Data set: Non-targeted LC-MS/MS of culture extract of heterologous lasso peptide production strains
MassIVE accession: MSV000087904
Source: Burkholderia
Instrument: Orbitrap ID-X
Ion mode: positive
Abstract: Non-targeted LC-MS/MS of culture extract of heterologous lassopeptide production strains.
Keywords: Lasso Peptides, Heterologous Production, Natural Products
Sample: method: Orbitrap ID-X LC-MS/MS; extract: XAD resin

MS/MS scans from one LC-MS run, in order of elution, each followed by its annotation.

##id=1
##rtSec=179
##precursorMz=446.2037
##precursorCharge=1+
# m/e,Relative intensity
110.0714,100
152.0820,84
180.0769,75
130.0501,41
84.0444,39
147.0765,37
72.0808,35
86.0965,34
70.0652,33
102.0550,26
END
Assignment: Ion C21H28N5O6+, likely [M+H]+ of C21H27N5O6; structure open. Class: Polypeptides.
Fragment ions: 70.0652: C4H8N+ | 72.0808: C4H10N+ | 84.0444: C4H6NO+ | 86.0965: C5H12N+ | 102.0550: C4H8NO2+ | 110.0714: C5H8N3+ | 130.0501: C5H8NO3+ | 147.0765: C5H11N2O3+ | 152.0820: C7H10N3O+ | 180.0769: C8H10N3O2+
Chance of each structure for C21H27N5O6 [M+H]+: 0.10 CC(=O)NC(Cc1cnc[nH]1)C(=O)NC(C(=O)NC(Cc1ccccc1)C(=O)O)C(C)O (in silico) | 0.90 other

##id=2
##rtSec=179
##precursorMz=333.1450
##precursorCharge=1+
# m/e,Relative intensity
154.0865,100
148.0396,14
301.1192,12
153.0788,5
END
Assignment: Ion C17H21N2O5+, likely [M+H]+ of C17H20N2O5; structure open.
Fragment ions: 148.0396: C8H6NO2+ | 154.0865: C8H12NO2+ | 301.1192: C16H17N2O4+ loss of CH4O

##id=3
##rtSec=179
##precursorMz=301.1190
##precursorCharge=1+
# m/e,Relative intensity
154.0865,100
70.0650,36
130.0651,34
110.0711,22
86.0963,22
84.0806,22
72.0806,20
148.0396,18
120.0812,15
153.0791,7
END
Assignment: Ion C16H17N2O4+, likely [M+H]+ of C16H16N2O4; structure open.
Fragment ions: 70.0650: C4H8N+ | 72.0806: C4H10N+ | 84.0806: C5H10N+ | 120.0812: C8H10N+ | 130.0651: C9H8N+ | 148.0396: C8H6NO2+ | 154.0865: C8H12NO2+

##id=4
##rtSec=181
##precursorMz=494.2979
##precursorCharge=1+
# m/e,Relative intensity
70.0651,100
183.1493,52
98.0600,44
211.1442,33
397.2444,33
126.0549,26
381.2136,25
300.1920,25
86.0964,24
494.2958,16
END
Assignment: Ion C24H40N5O6+, likely [M+H]+ of C24H39N5O6; structure open. Class: Polypeptides.
Fragment ions: 70.0651: C4H8N+ | 86.0964: C5H12N+ | 98.0600: C5H8NO+ | 126.0549: C6H8NO2+ | 183.1493: C10H19N2O+ | 211.1442: C11H19N2O2+ | 300.1920: C14H26N3O4+ | 381.2136: C18H29N4O5+ | 397.2444: C19H33N4O5+ loss of C5H7NO | 494.2958: C24H40N5O6+ precursor

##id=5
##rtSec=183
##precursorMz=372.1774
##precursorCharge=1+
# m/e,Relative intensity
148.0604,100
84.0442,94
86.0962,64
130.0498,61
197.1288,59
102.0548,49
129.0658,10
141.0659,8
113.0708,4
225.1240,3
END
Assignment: Ion C16H26N3O7+, likely [M+H]+ of C16H25N3O7; structure open.
Fragment ions: 84.0442: C4H6NO+ | 86.0962: C5H12N+ | 102.0548: C4H8NO2+ | 129.0658: C5H9N2O2+ | 130.0498: C5H8NO3+ | 141.0659: C6H9N2O2+ | 148.0604: C5H10NO4+ | 197.1288: C10H17N2O2+
Chance of each structure: 0.15 CC(C)CC(NC(=O)C1CCC(=O)N1)C(=O)NC(CCC(=O)O)C(=O)O as [M+H]+ (in silico) | 0.10 Glu-Leu-Glu, CC(C)CC(NC(=O)C(N)CCC(=O)O)C(=O)NC(CCC(=O)O)C(=O)O as [M+H-H2O]+ | 0.75 other

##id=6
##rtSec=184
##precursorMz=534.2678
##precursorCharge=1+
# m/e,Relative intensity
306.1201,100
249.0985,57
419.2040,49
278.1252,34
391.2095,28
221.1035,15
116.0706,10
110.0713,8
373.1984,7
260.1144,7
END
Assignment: Ion C24H36N7O7+, likely [M+H]+ of C24H35N7O7; structure open. Class: Polypeptides.
Fragment ions: 110.0713: C5H8N3+ | 116.0706: C5H10NO2+ | 221.1035: C10H13N4O2+ | 249.0985: C11H13N4O3+ | 260.1144: C12H14N5O2+ | 278.1252: C12H16N5O3+ | 306.1201: C13H16N5O4+ | 373.1984: C18H25N6O3+ | 391.2095: C18H27N6O4+ | 419.2040: C19H27N6O5+
Chance of each structure for C24H35N7O7 [M+H]+: 0.07 CCC(C)C(NC(=O)CNC(=O)C(Cc1cnc[nH]1)NC(=O)C1CCC(=O)N1)C(=O)N1CCCC1C(=O)O (in silico) | 0.03 CC(C)CC(NC(=O)CNC(=O)C(Cc1cnc[nH]1)NC(=O)C1CCC(=O)N1)C(=O)N1CCCC1C(=O)O (in silico) | 0.90 other

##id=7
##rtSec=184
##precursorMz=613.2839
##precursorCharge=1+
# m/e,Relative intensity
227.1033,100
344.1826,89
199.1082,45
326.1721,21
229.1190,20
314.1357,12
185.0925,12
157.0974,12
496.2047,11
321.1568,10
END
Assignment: Ion C26H41N6O11+, likely [M+H]+ of C26H40N6O11; structure open. Class: Polypeptides.
Fragment ions: 157.0974: C7H13N2O2+ | 185.0925: C8H13N2O3+ | 199.1082: C9H15N2O3+ | 326.1721: C15H24N3O5+ | 344.1826: C15H26N3O6+ | 496.2047: C21H30N5O9+
Chance of each structure for C26H40N6O11 [M+H]+: 0.13 CC(NC(=O)C1CCC(=O)N1)C(=O)NC(CO)C(=O)N1CCCC1C(=O)NC(CCC(=O)O)C(=O)NC(C(=O)O)C(C)C (in silico) | 0.87 other

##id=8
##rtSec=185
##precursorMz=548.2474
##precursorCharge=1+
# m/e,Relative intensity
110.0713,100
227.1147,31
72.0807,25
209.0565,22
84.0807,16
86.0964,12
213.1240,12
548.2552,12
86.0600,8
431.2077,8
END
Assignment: Ion C24H34N7O8+, likely [M+H]+ of C24H33N7O8; structure open. Class: Polypeptides.
Fragment ions: 72.0807: C4H10N+ | 84.0807: C5H10N+ | 86.0600: C4H8NO+ | 86.0964: C5H12N+ | 110.0713: C5H8N3+ | 213.1240: C10H17N2O3+ | 227.1147: C9H15N4O3+

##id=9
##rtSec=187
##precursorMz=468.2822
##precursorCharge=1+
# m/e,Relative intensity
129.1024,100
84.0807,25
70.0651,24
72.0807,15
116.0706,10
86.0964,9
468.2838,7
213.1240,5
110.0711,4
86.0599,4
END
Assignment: Composition C22H38N5O6+; not identified further. Class: Polypeptides.
Fragment ions: 70.0651: C4H8N+ | 72.0807: C4H10N+ | 84.0807: C5H10N+ | 86.0964: C5H12N+ | 110.0711: C5H8N3+ | 116.0706: C5H10NO2+ | 129.1024: C6H13N2O+ | 213.1240: C10H17N2O3+ | 468.2838: C22H38N5O6+ precursor

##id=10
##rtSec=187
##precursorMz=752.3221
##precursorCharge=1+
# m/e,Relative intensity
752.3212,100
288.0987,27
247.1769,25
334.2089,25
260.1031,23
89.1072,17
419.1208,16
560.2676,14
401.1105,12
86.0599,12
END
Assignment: C37H44F2N7O8+ fits the precursor and fragments; [M+H]+ of C37H43F2N7O8. Structure not assigned.
Fragment ions: 86.0599: C4H8NO+ | 89.1072: C4H13N2+ | 247.1769: C10H23N4O3+ | 260.1031: C13H14N3O3+ | 752.3212: C37H44F2N7O8+ precursor

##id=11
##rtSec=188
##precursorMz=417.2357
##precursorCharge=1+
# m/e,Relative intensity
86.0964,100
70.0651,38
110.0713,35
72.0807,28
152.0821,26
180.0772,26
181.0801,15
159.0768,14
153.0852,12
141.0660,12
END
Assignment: Ion C18H33N4O7+, likely [M+H]+ of C18H32N4O7; structure open.
Fragment ions: 70.0651: C4H8N+ | 72.0807: C4H10N+ | 86.0964: C5H12N+ | 110.0713: C5H8N3+ | 141.0660: C6H9N2O2+ | 152.0821: C7H10N3O+ | 159.0768: C6H11N2O3+ | 180.0772: C8H10N3O2+

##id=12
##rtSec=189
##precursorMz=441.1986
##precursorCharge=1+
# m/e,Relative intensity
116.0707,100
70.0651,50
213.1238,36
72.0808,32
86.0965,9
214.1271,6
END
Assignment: Ion C19H29N4O8+, likely [M+H]+ of C19H28N4O8; structure open.
Fragment ions: 70.0651: C4H8N+ | 72.0808: C4H10N+ | 86.0965: C5H12N+ | 116.0707: C5H10NO2+ | 213.1238: C10H17N2O3+

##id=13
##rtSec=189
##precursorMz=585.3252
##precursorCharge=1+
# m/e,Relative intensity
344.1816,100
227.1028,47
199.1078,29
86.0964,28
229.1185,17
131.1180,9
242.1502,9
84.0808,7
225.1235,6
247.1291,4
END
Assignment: Ion C26H45N6O9+, likely [M+H]+ of C26H44N6O9; structure open. Class: Carboxylic acids and derivatives.
Fragment ions: 84.0808: C5H10N+ | 86.0964: C5H12N+ | 131.1180: C6H15N2O+ | 199.1078: C9H15N2O3+ | 225.1235: C11H17N2O3+ | 227.1028: C10H15N2O4+ | 229.1185: C10H17N2O4+ | 242.1502: C11H20N3O3+ | 247.1291: C10H19N2O5+ | 344.1816: C15H26N3O6+
Chance of each structure for C26H44N6O9 [M+H]+: 0.11 CC(C)CC(N)C(=O)NC(CCC(N)=O)C(=O)N1CCCC1C(=O)NC(CCC(=O)O)C(=O)NC(C(=O)O)C(C)C (in silico) | 0.07 CCC(C)C(N)C(=O)NC(CCC(N)=O)C(=O)N1CCCC1C(=O)NC(CCC(=O)O)C(=O)NC(C(=O)O)C(C)C (in silico) | 0.82 other

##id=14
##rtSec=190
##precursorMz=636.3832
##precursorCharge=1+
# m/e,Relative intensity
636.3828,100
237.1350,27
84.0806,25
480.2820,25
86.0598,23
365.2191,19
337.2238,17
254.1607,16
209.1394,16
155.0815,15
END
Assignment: Ion C29H50N9O7+, likely [M+H]+ of C29H49N9O7; structure open. Class: Polypeptides.
Fragment ions: 84.0806: C5H10N+ | 86.0598: C4H8NO+ | 155.0815: C7H11N2O2+ | 237.1350: C11H17N4O2+ | 337.2238: C17H29N4O3+ | 365.2191: C18H29N4O4+ | 480.2820: C23H38N5O6+ | 636.3828: C29H50N9O7+ precursor

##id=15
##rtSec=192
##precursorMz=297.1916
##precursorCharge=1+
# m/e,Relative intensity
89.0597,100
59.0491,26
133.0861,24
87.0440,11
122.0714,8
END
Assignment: Ion C13H29O7+, likely [M+H]+ of C13H28O7; structure open. Class: Organooxygen compounds.
Fragment ions: 59.0491: C3H7O+ | 87.0440: C4H7O2+ | 89.0597: C4H9O2+
Chance of each structure for C13H28O7 [M+H]+: 0.19 hexaethylene glycol monomethyl ether, COCCOCCOCCOCCOCCOCCO | 0.11 CC(CO)OCCOCCOCCOCCOCCO (in silico) | 0.10 OCCCOCCOCCOCCOCCOCCO | 0.09 CC(O)COCCOCCOCCOCCOCCO | 0.51 other

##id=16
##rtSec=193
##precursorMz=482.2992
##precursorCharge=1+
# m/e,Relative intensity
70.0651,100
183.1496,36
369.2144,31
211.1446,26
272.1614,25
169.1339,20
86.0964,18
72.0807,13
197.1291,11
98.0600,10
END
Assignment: Ion C23H40N5O6+, likely [M+H]+ of C23H39N5O6; structure open. Class: Polypeptides.
Fragment ions: 70.0651: C4H8N+ | 72.0807: C4H10N+ | 86.0964: C5H12N+ | 98.0600: C5H8NO+ | 169.1339: C9H17N2O+ | 183.1496: C10H19N2O+ | 197.1291: C10H17N2O2+ | 211.1446: C11H19N2O2+ | 272.1614: C12H22N3O4+

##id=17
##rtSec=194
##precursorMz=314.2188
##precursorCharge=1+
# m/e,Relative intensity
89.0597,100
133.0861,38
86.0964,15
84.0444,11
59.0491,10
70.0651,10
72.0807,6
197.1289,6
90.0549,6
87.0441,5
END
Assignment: Ion C13H32NO7+, likely [M+NH4]+ of C13H28O7; structure open. Class: Organooxygen compounds.
Fragment ions: 59.0491: C3H7O+ | 87.0441: C4H7O2+ | 89.0597: C4H9O2+
Chance of each structure for C13H28O7 [M+NH4]+: 0.30 hexaethylene glycol monomethyl ether, COCCOCCOCCOCCOCCOCCO | 0.25 OCCCOCCOCCOCCOCCOCCO | 0.07 CC(O)COCCOCCOCCOCCOCCO | 0.38 other

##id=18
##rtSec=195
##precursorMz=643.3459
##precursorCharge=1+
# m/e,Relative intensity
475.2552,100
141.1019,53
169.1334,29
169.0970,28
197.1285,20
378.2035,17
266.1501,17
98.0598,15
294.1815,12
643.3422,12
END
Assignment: Ion C32H47N6O8+, likely [M+H]+ of C32H46N6O8; structure open. Class: Polypeptides.
Fragment ions: 98.0598: C5H8NO+ | 141.1019: C7H13N2O+ | 169.0970: C8H13N2O2+ | 169.1334: C9H17N2O+ | 197.1285: C10H17N2O2+ | 266.1501: C13H20N3O3+ | 294.1815: C15H24N3O3+ | 378.2035: C19H28N3O5+ | 475.2552: C24H35N4O6+ | 643.3422: C32H47N6O8+ precursor
Chance of each structure for C32H46N6O8 [M+H]+: 0.10 CC(N)C(=O)N1CCCC1C(=O)N1CCCC1C(=O)N1CCCC1C(=O)NC(C(=O)NC(Cc1ccc(O)cc1)C(=O)O)C(C)C (in silico) | 0.90 other

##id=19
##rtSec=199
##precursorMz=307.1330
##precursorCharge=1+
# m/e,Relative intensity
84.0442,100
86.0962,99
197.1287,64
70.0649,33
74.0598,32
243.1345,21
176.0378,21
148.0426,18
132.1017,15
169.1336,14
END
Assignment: Ion C12H23N2O5S+, likely [M+H]+ of C12H22N2O5S; structure open. Class: Carboxylic acids and derivatives.
Fragment ions: 70.0649: C4H8N+ | 74.0598: C3H8NO+ | 84.0442: C4H6NO+ | 86.0962: C5H12N+ | 132.1017: C6H14NO2+ | 148.0426: C5H10NO2S+ | 169.1336: C9H17N2O+ | 176.0378: C6H10NO3S+ | 197.1287: C10H17N2O2+ | 243.1345: C11H19N2O4+ loss of CH4OS

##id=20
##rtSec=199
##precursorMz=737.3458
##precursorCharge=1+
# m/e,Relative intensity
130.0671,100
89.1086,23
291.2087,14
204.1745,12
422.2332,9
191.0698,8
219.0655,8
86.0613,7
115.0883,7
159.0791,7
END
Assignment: No confident match or formula.

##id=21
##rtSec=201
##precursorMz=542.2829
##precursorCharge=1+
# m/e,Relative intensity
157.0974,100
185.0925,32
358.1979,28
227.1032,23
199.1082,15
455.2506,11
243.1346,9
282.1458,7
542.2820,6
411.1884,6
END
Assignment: Ion C24H40N5O9+, likely [M+H]+ of C24H39N5O9; structure open. Class: Polypeptides.
Fragment ions: 157.0974: C7H13N2O2+ | 185.0925: C8H13N2O3+ | 199.1082: C9H15N2O3+ | 227.1032: C10H15N2O4+ | 243.1346: C11H19N2O4+ | 282.1458: C13H20N3O4+ | 358.1979: C16H28N3O6+ | 411.1884: C18H27N4O7+ | 455.2506: C21H35N4O7+ loss of C3H5NO2 | 542.2820: C24H40N5O9+ precursor
Chance of each structure for C24H39N5O9 [M+H]+: 0.12 CC(C)CC(NC(=O)C(CCC(=O)O)NC(=O)C1CCCN1C(=O)C1CCCN1C(=O)C(N)CO)C(=O)O (in silico) | 0.08 CCC(C)C(NC(=O)C(CCC(=O)O)NC(=O)C1CCCN1C(=O)C1CCCN1C(=O)C(N)CO)C(=O)O (in silico) | 0.80 other

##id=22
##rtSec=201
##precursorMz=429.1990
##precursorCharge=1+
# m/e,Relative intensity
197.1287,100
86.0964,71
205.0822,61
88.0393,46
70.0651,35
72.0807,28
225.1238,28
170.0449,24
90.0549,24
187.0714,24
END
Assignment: Ion C18H29N4O8+, likely [M+H]+ of C18H28N4O8; structure open. Class: Polypeptides.
Fragment ions: 70.0651: C4H8N+ | 72.0807: C4H10N+ | 86.0964: C5H12N+ | 88.0393: C3H6NO2+ | 90.0549: C3H8NO2+ | 170.0449: C7H8NO4+ | 187.0714: C7H11N2O4+ | 197.1287: C10H17N2O2+ | 205.0822: C7H13N2O5+ | 225.1238: C11H17N2O3+

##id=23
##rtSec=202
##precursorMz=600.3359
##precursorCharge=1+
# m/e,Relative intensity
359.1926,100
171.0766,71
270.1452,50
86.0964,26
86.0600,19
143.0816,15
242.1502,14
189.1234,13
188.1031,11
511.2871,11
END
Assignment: Ion C26H46N7O9+, likely [M+H]+ of C26H45N7O9; structure open.
Fragment ions: 86.0600: C4H8NO+ | 86.0964: C5H12N+ | 143.0816: C6H11N2O2+ | 171.0766: C7H11N2O3+ | 188.1031: C7H14N3O3+ | 189.1234: C8H17N2O3+ | 242.1502: C11H20N3O3+ | 270.1452: C12H20N3O4+ | 359.1926: C15H27N4O6+ | 511.2871: C23H39N6O7+ loss of C3H7NO2

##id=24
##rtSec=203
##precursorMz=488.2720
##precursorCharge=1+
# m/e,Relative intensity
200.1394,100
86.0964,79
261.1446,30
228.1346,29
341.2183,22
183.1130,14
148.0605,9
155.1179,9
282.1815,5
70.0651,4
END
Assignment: Ion C21H38N5O8+, likely [M+H]+ of C21H37N5O8; structure open.
Fragment ions: 70.0651: C4H8N+ | 86.0964: C5H12N+ | 148.0605: C5H10NO4+ | 155.1179: C8H15N2O+ | 183.1130: C9H15N2O2+ | 200.1394: C9H18N3O2+ | 228.1346: C10H18N3O3+ | 261.1446: C11H21N2O5+ | 282.1815: C14H24N3O3+

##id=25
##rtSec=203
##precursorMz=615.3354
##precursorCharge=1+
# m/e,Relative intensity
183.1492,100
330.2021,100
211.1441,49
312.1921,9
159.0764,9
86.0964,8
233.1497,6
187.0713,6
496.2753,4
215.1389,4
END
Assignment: Ion C27H47N6O10+, likely [M+H]+ of C27H46N6O10; structure open.
Fragment ions: 86.0964: C5H12N+ | 159.0764: C6H11N2O3+ | 183.1492: C10H19N2O+ | 187.0713: C7H11N2O4+ | 211.1441: C11H19N2O2+ | 233.1497: C10H21N2O4+ | 312.1921: C15H26N3O4+ | 330.2021: C15H28N3O5+

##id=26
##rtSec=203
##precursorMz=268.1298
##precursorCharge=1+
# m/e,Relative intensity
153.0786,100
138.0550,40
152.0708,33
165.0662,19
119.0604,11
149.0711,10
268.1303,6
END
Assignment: Ion C12H18N3O4+, likely [M+H]+ of C12H17N3O4; structure open.
Fragment ions: 119.0604: C7H7N2+ | 138.0550: C7H8NO2+ | 149.0711: C8H9N2O+ | 152.0708: C8H10NO2+ | 153.0786: C8H11NO2+• | 165.0662: C8H9N2O2+ | 268.1303: C12H18N3O4+ precursor

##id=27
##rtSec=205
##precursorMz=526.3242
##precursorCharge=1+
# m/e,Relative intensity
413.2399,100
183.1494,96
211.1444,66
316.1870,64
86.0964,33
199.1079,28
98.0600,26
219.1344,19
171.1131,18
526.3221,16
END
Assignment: Ion C25H44N5O7+, likely [M+H]+ of C25H43N5O7; structure open.
Fragment ions: 86.0964: C5H12N+ | 98.0600: C5H8NO+ | 171.1131: C8H15N2O2+ | 183.1494: C10H19N2O+ | 199.1079: C9H15N2O3+ | 211.1444: C11H19N2O2+ | 219.1344: C9H19N2O4+ | 316.1870: C14H26N3O5+ | 413.2399: C19H33N4O6+ | 526.3221: C25H44N5O7+ precursor
Chance of each structure for C25H43N5O7 [M+H]+: 0.06 CC(C)CC(N)C(=O)N1CCCC1C(=O)N1CCCC1C(=O)NC(C(=O)NC(C(=O)O)C(C)C)C(C)O (in silico) | 0.05 CCC(C)C(N)C(=O)N1CCCC1C(=O)N1CCCC1C(=O)NC(C(=O)NC(C(=O)O)C(C)C)C(C)O (in silico) | 0.89 other

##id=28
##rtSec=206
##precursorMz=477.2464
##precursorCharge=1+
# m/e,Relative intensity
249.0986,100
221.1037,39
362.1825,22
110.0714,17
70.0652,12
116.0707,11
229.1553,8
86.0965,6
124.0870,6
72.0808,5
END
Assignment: Ion C22H33N6O6+, likely [M+H]+ of C22H32N6O6; structure open. Class: Polypeptides.
Fragment ions: 70.0652: C4H8N+ | 72.0808: C4H10N+ | 86.0965: C5H12N+ | 110.0714: C5H8N3+ | 116.0707: C5H10NO2+ | 124.0870: C6H10N3+ | 221.1037: C10H13N4O2+ | 229.1553: C11H21N2O3+ | 249.0986: C11H13N4O3+ | 362.1825: C17H24N5O4+
Chance of each structure for C22H32N6O6 [M+H]+: 0.17 CC(C)CC(NC(=O)C(Cc1cnc[nH]1)NC(=O)C1CCC(=O)N1)C(=O)N1CCCC1C(=O)O (in silico) | 0.83 other

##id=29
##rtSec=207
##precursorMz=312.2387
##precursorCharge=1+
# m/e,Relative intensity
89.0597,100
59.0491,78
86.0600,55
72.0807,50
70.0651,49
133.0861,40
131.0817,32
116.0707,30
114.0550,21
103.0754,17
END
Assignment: Composition C14H34NO6+; not identified further.
Fragment ions: 59.0491: C3H7O+ | 89.0597: C4H9O2+ | 103.0754: C5H11O2+

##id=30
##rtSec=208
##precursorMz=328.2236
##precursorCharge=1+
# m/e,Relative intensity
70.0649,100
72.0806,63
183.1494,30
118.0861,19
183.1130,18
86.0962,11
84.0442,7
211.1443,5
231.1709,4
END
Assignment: Ion C16H30N3O4+, likely [M+H]+ of C16H29N3O4; structure open. Class: Carboxylic acids and derivatives.
Fragment ions: 70.0649: C4H8N+ | 72.0806: C4H10N+ | 84.0442: C4H6NO+ | 86.0962: C5H12N+ | 118.0861: C5H12NO2+ | 183.1130: C9H15N2O2+ | 183.1494: C10H19N2O+ | 211.1443: C11H19N2O2+

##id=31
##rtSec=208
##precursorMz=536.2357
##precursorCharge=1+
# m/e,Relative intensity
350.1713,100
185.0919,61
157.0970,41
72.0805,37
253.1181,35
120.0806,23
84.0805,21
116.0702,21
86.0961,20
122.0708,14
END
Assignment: Ion C24H34N5O9+, likely [M+H]+ of C24H33N5O9; structure open. Class: Polypeptides.
Fragment ions: 72.0805: C4H10N+ | 84.0805: C5H10N+ | 86.0961: C5H12N+ | 116.0702: C5H10NO2+ | 120.0806: C8H10N+ | 122.0708: C6H8N3+ | 157.0970: C7H13N2O2+ | 185.0919: C8H13N2O3+ | 253.1181: C12H17N2O4+ | 350.1713: C17H24N3O5+
Chance of each structure for C24H33N5O9 [M+H]+: 0.12 CC(NC(=O)C(N)CC(=O)O)C(=O)N1CCCC1C(=O)NC(CO)C(=O)NC(Cc1ccccc1)C(=O)O (in silico) | 0.06 CC(N)C(=O)NC(CC(=O)O)C(=O)N1CCCC1C(=O)NC(CO)C(=O)NC(Cc1ccccc1)C(=O)O (in silico) | 0.82 other

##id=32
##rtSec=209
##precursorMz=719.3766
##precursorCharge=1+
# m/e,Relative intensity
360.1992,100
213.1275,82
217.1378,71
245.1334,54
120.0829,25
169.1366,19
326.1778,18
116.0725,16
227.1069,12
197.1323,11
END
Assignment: Composition C38H51N6O8+; not identified further. Class: Polypeptides.
Fragment ions: 197.1323: C15H17+ | 213.1275: C15H17O+ | 227.1069: C15H15O2+ | 245.1334: C19H17+ | 326.1778: C23H22N2+• | 360.1992: C15H28N4O6+•
Chance of each structure for C19H25N3O4 [2M+H]+: 0.30 Phe-Pro-Pro, NC(Cc1ccccc1)C(=O)N1CCCC1C(=O)N1CCCC1C(=O)O | 0.70 other

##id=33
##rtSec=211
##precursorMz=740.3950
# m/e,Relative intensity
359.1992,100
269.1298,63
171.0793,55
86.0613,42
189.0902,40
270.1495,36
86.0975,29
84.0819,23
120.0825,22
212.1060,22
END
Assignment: Not annotated.

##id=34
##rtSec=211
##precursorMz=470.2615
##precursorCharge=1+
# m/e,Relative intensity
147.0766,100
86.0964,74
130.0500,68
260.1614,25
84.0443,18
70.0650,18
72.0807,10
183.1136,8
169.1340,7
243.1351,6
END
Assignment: Ion C21H36N5O7+, likely [M+H]+ of C21H35N5O7; structure open. Class: Polypeptides.
Fragment ions: 70.0650: C4H8N+ | 72.0807: C4H10N+ | 84.0443: C4H6NO+ | 86.0964: C5H12N+ | 130.0500: C5H8NO3+ | 147.0766: C5H11N2O3+ | 169.1340: C9H17N2O+ | 183.1136: C9H15N2O2+ | 260.1614: C11H22N3O4+

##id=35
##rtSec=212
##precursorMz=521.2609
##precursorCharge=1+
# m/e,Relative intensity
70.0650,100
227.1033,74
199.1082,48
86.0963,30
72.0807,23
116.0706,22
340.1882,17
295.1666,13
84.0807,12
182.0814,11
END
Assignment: Ion C25H37N4O8+, likely [M+H]+ of C25H36N4O8; structure open. Class: Polypeptides.
Fragment ions: 70.0650: C4H8N+ | 72.0807: C4H10N+ | 84.0807: C5H10N+ | 86.0963: C5H12N+ | 116.0706: C5H10NO2+ | 182.0814: C9H12NO3+ | 199.1082: C9H15N2O3+ | 227.1033: C10H15N2O4+ | 340.1882: C18H28O6+•

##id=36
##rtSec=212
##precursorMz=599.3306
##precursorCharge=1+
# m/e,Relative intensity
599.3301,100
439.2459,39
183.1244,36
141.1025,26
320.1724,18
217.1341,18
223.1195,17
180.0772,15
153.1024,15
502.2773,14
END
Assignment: Ion C29H43N8O6+, likely [M+H]+ of C29H42N8O6; structure open.
Fragment ions: 141.1025: C7H13N2O+ | 153.1024: C8H13N2O+ | 180.0772: C8H10N3O2+ | 183.1244: C8H15N4O+ | 217.1341: C13H17N2O+ | 223.1195: C10H15N4O2+ | 320.1724: C15H22N5O3+ | 439.2459: C23H31N6O3+ | 502.2773: C24H36N7O5+ loss of C5H7NO | 599.3301: C29H43N8O6+ precursor

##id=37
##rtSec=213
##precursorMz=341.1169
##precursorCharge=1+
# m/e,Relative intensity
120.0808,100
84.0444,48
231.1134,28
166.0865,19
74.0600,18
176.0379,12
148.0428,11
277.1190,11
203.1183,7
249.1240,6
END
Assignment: Ion C15H21N2O5S+, likely [M+H]+ of C15H20N2O5S; structure open. Class: Carboxylic acids and derivatives.
Fragment ions: 74.0600: C3H8NO+ | 84.0444: C4H6NO+ | 120.0808: C8H10N+ | 148.0428: C5H10NO2S+ | 166.0865: C9H12NO2+ | 176.0379: C6H10NO3S+ | 203.1183: C12H15N2O+ | 231.1134: C13H15N2O2+ | 249.1240: C13H17N2O3+ loss of C2H4O2S | 277.1190: C14H17N2O4+ loss of CH4OS
Chance of each structure for C15H20N2O5S [M+H]+: 0.21 CS(=O)CCC(NC=O)C(=O)NC(Cc1ccccc1)C(=O)O (in silico) | 0.79 other

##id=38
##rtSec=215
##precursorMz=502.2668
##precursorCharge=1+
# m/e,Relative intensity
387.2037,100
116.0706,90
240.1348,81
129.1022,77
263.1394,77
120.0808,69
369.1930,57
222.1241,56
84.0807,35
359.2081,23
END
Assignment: Ion C25H36N5O6+, likely [M+H]+ of C25H35N5O6; structure open.
Fragment ions: 84.0807: C5H10N+ | 116.0706: C5H10NO2+ | 120.0808: C8H10N+ | 129.1022: C6H13N2O+ | 222.1241: C11H16N3O2+ | 240.1348: C11H18N3O3+ | 263.1394: C14H19N2O3+ | 359.2081: C19H27N4O3+ | 369.1930: C20H25N4O3+ | 387.2037: C20H27N4O4+
Chance of each structure for C25H35N5O6 [M+H]+: 0.20 NCCCCC(NC(=O)C1CCC(=O)N1)C(=O)NC(Cc1ccccc1)C(=O)N1CCCC1C(=O)O (in silico) | 0.80 other
